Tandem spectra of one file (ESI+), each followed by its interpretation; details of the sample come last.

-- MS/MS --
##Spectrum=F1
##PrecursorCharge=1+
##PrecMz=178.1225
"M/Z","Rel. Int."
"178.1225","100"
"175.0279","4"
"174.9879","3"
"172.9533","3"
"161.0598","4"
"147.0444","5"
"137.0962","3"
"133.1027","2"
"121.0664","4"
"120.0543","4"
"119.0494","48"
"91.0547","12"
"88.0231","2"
Ion formula C11H16NO+; adduct and structure open. Eluted at 2.4 min.
Peaks:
  91.0547 = C7H7+ loss of C4H9NO
  119.0494 = C8H7O+ loss of C3H9N
  137.0962 = C9H13O+ loss of C2H3N
  178.1225 = C11H16NO+ precursor

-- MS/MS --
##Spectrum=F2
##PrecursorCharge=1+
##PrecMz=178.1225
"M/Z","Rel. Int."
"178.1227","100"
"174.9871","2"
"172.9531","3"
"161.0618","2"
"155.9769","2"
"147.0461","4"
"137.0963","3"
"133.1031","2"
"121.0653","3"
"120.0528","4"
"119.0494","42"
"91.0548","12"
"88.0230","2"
Ion formula C11H16NO+; adduct and structure open. Eluted at 2.5 min.
Peaks:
  91.0548 = C7H7+ loss of C4H9NO
  119.0494 = C8H7O+ loss of C3H9N
  121.0653 = C8H9O+ loss of C3H7N
  137.0963 = C9H13O+ loss of C2H3N
  178.1227 = C11H16NO+ precursor

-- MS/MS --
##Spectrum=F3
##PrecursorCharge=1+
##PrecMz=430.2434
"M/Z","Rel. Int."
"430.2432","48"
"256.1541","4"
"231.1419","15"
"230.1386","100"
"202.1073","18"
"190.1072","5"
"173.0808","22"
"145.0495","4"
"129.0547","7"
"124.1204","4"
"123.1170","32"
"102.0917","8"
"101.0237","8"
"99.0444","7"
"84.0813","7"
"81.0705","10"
Ion C21H36NO8+, likely [M+H]+ of C21H35NO8; structure open. Eluted at 2.6 min.
Chance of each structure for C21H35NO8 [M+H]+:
  CCOC(=O)CCC(=O)OCCN1C(C)(C)CC(OC(=O)CCC(=O)O)CC1(C)C (in silico) 0.20
  none of these 0.80
Peaks:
  81.0705 = C6H9+
  84.0813 = C5H10N+
  99.0444 = C5H7O2+
  101.0237 = C4H5O3+
  102.0917 = C5H12NO+
  129.0547 = C6H9O3+
  173.0808 = C8H13O4+
  190.1072 = C8H16NO4+
  202.1073 = C9H16NO4+
  230.1386 = C11H20NO4+
  256.1541 = C13H22NO4+
  430.2432 = C21H36NO8+ precursor

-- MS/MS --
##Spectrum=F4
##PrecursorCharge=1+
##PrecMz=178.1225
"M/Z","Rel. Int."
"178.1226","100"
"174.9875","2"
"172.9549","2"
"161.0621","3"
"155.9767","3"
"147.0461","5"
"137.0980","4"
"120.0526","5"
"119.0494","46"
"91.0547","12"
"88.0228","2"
Ion formula C11H16NO+; adduct and structure open. Eluted at 2.6 min.
Peaks:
  91.0547 = C7H7+ loss of C4H9NO
  119.0494 = C8H7O+ loss of C3H9N
  178.1226 = C11H16NO+ precursor

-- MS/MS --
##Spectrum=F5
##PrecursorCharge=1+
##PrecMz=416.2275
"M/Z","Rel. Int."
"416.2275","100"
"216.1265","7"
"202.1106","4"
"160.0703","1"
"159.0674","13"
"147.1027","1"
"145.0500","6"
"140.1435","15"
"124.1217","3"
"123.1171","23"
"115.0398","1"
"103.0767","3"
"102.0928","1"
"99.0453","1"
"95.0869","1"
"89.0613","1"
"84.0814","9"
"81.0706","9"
Ion C20H34NO8+, likely [M+H]+ of C20H33NO8; structure open. Eluted at 2.6 min.
Chance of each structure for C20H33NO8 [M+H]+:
  COC(=O)CCC(=O)OCCN1C(C)(C)CC(OC(=O)CCC(=O)O)CC1(C)C (in silico) 0.18
  none of these 0.82
Peaks:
  81.0706 = C6H9+
  84.0814 = C5H10N+
  115.0398 = C5H7O3+
  140.1435 = C9H18N+
  145.0500 = C6H9O4+
  147.1027 = C7H15O3+
  159.0674 = C10H9NO+•
  416.2275 = C20H34NO8+ precursor

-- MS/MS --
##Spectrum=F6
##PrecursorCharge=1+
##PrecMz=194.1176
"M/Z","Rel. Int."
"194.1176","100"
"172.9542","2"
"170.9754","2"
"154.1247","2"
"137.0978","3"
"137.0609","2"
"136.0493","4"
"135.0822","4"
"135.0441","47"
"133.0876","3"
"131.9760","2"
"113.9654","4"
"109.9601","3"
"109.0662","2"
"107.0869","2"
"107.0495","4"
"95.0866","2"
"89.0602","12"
Ion formula C11H16NO2+; adduct and structure open. Eluted at 2.8 min.
Peaks:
  107.0495 = C7H7O+ loss of C4H9NO
  135.0441 = C8H7O2+ loss of C3H9N
  194.1176 = C11H16NO2+ precursor

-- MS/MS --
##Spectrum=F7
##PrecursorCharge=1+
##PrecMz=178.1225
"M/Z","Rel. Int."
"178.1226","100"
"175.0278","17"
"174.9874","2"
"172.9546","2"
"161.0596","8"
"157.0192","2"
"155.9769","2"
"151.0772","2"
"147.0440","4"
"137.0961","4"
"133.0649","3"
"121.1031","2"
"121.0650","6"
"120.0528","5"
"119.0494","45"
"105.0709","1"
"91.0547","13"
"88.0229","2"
Ion formula C11H16NO+; adduct and structure open. Eluted at 2.8 min.
Peaks:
  91.0547 = C7H7+ loss of C4H9NO
  119.0494 = C8H7O+ loss of C3H9N
  121.0650 = C8H9O+ loss of C3H7N
  133.0649 = C9H9O+ loss of C2H7N
  137.0961 = C9H13O+ loss of C2H3N
  178.1226 = C11H16NO+ precursor

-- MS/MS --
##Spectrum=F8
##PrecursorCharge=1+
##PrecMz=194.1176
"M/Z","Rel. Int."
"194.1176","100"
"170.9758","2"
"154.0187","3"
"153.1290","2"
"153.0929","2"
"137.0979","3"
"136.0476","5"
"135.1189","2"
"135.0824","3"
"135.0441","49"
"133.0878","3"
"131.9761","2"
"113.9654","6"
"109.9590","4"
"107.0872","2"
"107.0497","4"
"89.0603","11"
Ion formula C11H16NO2+; adduct and structure open. Eluted at 2.9 min.
Peaks:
  107.0497 = C7H7O+ loss of C4H9NO
  135.0441 = C8H7O2+ loss of C3H9N
  194.1176 = C11H16NO2+ precursor

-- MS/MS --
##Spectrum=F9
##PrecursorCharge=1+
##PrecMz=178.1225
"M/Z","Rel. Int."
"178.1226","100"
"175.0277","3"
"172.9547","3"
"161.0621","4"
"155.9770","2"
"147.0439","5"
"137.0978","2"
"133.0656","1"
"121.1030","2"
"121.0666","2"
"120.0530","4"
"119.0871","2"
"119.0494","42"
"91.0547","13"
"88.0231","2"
Ion formula C11H16NO+; adduct and structure open. Eluted at 2.9 min.
Peaks:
  91.0547 = C7H7+ loss of C4H9NO
  119.0494 = C8H7O+ loss of C3H9N
  178.1226 = C11H16NO+ precursor

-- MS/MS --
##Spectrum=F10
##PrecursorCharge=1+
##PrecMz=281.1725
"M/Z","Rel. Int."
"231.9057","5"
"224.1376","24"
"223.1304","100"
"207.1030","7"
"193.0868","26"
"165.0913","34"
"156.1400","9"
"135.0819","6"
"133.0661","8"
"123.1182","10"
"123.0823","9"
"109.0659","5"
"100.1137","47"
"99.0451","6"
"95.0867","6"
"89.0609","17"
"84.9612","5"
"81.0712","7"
Unassigned. Eluted at 2.9 min.

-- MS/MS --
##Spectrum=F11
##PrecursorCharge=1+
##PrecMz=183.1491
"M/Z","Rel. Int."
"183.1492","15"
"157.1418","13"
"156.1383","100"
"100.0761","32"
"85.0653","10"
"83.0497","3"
Ion formula C10H19N2O+; adduct and structure open. Eluted at 2.9 min.
Peaks:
  85.0653 = C5H9O+ loss of C5H10N2
  100.0761 = C5H10NO+ loss of C5H9N
  156.1383 = C9H18NO+ loss of HCN
  183.1492 = C10H19N2O+ precursor

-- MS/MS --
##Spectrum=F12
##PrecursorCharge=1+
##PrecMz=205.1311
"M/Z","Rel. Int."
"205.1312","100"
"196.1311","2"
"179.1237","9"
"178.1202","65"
Ion formula C10H18N2NaO+; adduct and structure open. Eluted at 3.0 min.
Peaks:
  178.1202 = C9H17NNaO+ loss of HCN
  205.1312 = C10H18N2NaO+ precursor

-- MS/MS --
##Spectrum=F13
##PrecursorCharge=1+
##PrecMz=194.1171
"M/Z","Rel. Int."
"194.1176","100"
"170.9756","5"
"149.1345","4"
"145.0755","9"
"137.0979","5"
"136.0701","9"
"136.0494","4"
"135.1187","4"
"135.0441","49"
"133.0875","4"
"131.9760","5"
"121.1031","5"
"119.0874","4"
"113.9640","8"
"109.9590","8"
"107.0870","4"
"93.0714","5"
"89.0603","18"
Ion formula C11H16NO2+; adduct and structure open. Eluted at 3.0 min.
Peaks:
  135.0441 = C8H7O2+ loss of C3H9N
  194.1176 = C11H16NO2+ precursor

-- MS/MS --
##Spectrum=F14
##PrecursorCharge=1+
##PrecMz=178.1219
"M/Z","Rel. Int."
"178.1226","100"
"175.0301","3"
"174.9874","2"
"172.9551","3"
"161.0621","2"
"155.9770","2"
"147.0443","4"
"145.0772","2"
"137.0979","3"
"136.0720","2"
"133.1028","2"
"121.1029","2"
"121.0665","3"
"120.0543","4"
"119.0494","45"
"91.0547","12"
Ion formula C11H16NO+; adduct and structure open. Eluted at 3.0 min.
Peaks:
  91.0547 = C7H7+ loss of C4H9NO
  119.0494 = C8H7O+ loss of C3H9N
  178.1226 = C11H16NO+ precursor

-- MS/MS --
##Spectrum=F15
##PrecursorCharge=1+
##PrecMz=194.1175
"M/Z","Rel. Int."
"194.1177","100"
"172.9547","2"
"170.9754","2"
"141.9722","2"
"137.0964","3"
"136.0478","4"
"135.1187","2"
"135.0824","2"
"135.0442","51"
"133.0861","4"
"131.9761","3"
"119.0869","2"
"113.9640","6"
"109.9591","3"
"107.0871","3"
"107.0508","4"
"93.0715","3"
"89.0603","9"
Ion formula C11H16NO2+; adduct and structure open. Eluted at 3.1 min.
Peaks:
  135.0442 = C8H7O2+ loss of C3H9N
  137.0964 = C9H13O+ loss of C2H3NO
  194.1177 = C11H16NO2+ precursor

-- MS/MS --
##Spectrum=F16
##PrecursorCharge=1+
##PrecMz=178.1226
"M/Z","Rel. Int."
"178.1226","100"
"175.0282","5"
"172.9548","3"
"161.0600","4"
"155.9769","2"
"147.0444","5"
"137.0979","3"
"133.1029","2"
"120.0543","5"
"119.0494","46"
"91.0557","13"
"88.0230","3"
Ion formula C11H16NO+; adduct and structure open. Eluted at 3.1 min.
Peaks:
  119.0494 = C8H7O+ loss of C3H9N
  178.1226 = C11H16NO+ precursor

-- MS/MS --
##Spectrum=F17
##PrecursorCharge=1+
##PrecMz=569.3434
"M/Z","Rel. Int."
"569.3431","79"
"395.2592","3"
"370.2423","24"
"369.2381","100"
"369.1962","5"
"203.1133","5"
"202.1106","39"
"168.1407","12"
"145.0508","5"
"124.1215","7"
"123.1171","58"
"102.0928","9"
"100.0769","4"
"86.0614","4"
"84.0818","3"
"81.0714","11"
No confident match or formula. Eluted at 3.1 min.

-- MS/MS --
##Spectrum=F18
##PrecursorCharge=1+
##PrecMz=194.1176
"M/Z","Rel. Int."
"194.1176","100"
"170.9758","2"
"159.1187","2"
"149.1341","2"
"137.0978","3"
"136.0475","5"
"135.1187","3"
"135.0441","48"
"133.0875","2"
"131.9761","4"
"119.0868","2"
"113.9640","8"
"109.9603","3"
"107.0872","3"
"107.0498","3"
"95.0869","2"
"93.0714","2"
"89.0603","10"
Ion formula C11H16NO2+; adduct and structure open. Eluted at 3.2 min.
Peaks:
  107.0498 = C7H7O+ loss of C4H9NO
  135.0441 = C8H7O2+ loss of C3H9N
  194.1176 = C11H16NO2+ precursor

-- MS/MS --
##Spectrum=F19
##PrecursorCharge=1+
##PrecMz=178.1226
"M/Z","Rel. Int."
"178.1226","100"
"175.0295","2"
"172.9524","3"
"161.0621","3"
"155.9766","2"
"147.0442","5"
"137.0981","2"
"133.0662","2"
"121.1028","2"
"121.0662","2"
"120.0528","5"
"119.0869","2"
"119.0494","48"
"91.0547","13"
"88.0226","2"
Ion formula C11H16NO+; adduct and structure open. Eluted at 3.2 min.
Peaks:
  91.0547 = C7H7+ loss of C4H9NO
  119.0494 = C8H7O+ loss of C3H9N
  178.1226 = C11H16NO+ precursor

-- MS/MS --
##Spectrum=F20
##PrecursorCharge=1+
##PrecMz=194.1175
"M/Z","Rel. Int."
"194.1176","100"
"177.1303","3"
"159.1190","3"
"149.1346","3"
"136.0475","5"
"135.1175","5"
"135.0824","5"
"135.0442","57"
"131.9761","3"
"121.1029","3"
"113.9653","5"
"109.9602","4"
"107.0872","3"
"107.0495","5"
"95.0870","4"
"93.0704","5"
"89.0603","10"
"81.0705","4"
Ion formula C11H16NO2+; adduct and structure open. Eluted at 3.3 min.
Peaks:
  81.0705 = C6H9+
  93.0704 = C7H9+
  107.0495 = C7H7O+ loss of C4H9NO
  135.0442 = C8H7O2+ loss of C3H9N
  135.1175 = C10H15+ loss of CHNO2
  194.1176 = C11H16NO2+ precursor

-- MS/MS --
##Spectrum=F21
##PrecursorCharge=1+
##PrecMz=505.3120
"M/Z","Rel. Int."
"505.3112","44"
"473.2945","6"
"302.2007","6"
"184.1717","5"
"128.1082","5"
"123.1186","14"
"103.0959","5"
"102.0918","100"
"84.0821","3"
Unassigned. Eluted at 3.3 min.

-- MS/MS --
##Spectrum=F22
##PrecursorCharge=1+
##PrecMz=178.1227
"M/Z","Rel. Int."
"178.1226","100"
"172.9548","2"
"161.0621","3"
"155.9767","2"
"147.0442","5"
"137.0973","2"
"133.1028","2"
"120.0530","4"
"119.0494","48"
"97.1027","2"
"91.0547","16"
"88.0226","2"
Ion formula C11H16NO+; adduct and structure open. Eluted at 3.4 min.
Peaks:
  91.0547 = C7H7+ loss of C4H9NO
  119.0494 = C8H7O+ loss of C3H9N
  178.1226 = C11H16NO+ precursor

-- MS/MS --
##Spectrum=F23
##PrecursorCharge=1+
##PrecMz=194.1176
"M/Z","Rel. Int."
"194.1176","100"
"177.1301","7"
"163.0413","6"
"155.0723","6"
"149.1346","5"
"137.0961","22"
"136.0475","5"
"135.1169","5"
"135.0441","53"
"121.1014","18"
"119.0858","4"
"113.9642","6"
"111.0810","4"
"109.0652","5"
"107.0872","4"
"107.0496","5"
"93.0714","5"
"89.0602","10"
Ion formula C11H16NO2+; adduct and structure open. Eluted at 3.5 min.
Peaks:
  107.0496 = C7H7O+ loss of C4H9NO
  109.0652 = C7H9O+ loss of C4H7NO
  111.0810 = C7H11O+ loss of C4H5NO
  119.0858 = C9H11+ loss of C2H5NO2
  121.1014 = C9H13+ loss of C2H3NO2
  135.0441 = C8H7O2+ loss of C3H9N
  135.1169 = C10H15+ loss of CHNO2
  137.0961 = C9H13O+ loss of C2H3NO
  194.1176 = C11H16NO2+ precursor

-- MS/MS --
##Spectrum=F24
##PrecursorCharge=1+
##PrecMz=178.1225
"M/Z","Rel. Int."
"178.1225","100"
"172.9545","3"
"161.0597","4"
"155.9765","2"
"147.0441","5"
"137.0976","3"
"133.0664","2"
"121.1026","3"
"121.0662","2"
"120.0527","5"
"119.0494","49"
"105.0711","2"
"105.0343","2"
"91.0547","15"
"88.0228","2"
Ion formula C11H16NO+; adduct and structure open. Eluted at 3.5 min.
Peaks:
  91.0547 = C7H7+ loss of C4H9NO
  105.0711 = C8H9+ loss of C3H7NO
  119.0494 = C8H7O+ loss of C3H9N
  178.1225 = C11H16NO+ precursor

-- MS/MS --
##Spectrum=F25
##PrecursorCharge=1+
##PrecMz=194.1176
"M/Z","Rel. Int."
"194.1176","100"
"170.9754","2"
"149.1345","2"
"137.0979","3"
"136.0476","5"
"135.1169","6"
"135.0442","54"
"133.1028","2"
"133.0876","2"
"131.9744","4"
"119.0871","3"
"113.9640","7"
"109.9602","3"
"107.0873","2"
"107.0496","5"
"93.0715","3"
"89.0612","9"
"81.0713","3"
Ion formula C11H16NO2+; adduct and structure open. Eluted at 3.6 min.
Peaks:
  107.0496 = C7H7O+ loss of C4H9NO
  135.0442 = C8H7O2+ loss of C3H9N
  135.1169 = C10H15+ loss of CHNO2
  194.1176 = C11H16NO2+ precursor

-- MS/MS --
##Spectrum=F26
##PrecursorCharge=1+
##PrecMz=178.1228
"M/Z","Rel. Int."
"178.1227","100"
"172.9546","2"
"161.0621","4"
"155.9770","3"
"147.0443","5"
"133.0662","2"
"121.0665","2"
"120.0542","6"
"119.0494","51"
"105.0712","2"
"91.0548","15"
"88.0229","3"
Ion formula C11H16NO+; adduct and structure open. Eluted at 3.6 min.
Peaks:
  91.0548 = C7H7+ loss of C4H9NO
  119.0494 = C8H7O+ loss of C3H9N
  178.1227 = C11H16NO+ precursor

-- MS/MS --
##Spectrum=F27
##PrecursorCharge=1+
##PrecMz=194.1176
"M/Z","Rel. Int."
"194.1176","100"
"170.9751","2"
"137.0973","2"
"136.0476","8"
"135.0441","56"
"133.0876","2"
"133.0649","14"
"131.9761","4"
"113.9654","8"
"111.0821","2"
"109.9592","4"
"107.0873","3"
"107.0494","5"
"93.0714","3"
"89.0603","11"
Ion formula C11H16NO2+; adduct and structure open. Eluted at 3.7 min.
Peaks:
  107.0494 = C7H7O+ loss of C4H9NO
  133.0649 = C9H9O+ loss of C2H7NO
  135.0441 = C8H7O2+ loss of C3H9N
  194.1176 = C11H16NO2+ precursor

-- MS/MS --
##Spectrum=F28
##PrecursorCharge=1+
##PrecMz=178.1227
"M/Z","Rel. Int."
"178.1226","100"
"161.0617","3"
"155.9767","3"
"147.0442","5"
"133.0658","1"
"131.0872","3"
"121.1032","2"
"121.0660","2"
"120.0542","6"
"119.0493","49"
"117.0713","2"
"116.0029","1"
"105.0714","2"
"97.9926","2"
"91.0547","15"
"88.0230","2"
Ion formula C11H16NO+; adduct and structure open. Eluted at 3.7 min.
Peaks:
  91.0547 = C7H7+ loss of C4H9NO
  119.0493 = C8H7O+ loss of C3H9N
  121.0660 = C8H9O+ loss of C3H7N
  178.1226 = C11H16NO+ precursor

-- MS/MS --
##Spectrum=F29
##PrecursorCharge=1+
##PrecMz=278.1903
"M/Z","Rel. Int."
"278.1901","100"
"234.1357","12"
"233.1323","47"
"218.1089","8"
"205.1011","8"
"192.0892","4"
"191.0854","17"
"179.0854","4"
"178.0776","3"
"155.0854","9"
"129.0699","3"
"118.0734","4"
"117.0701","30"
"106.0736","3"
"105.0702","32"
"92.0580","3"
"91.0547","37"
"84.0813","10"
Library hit: Amitriptyline; C20H23N; [M+H]+; CN(C)CCC=C1c2ccccc2CCc2ccccc21. Eluted at 3.7 min.
Peaks:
  84.0813 = C5H10N+
  91.0547 = C7H7+ benzyl/tropylium
  105.0702 = C8H9+
  117.0701 = C9H9+
  129.0699 = C10H9+
  155.0854 = C12H11+
  179.0854 = C14H11+ loss of C6H13N
  191.0854 = C15H11+ loss of C5H13N
  205.1011 = C16H13+ from *C=C1c2ccccc2CCc2ccccc21
  218.1089 = C17H14+•
  233.1323 = C18H17+ loss of C2H7N
  278.1901 = C20H24N+ precursor

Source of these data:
Listed for the study as a whole: Homo sapiens, environmental samples
MS platform: Orbitrap (Q-Exactive)
Preparation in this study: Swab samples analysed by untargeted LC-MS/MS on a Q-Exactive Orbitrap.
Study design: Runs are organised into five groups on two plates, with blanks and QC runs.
Material: swab
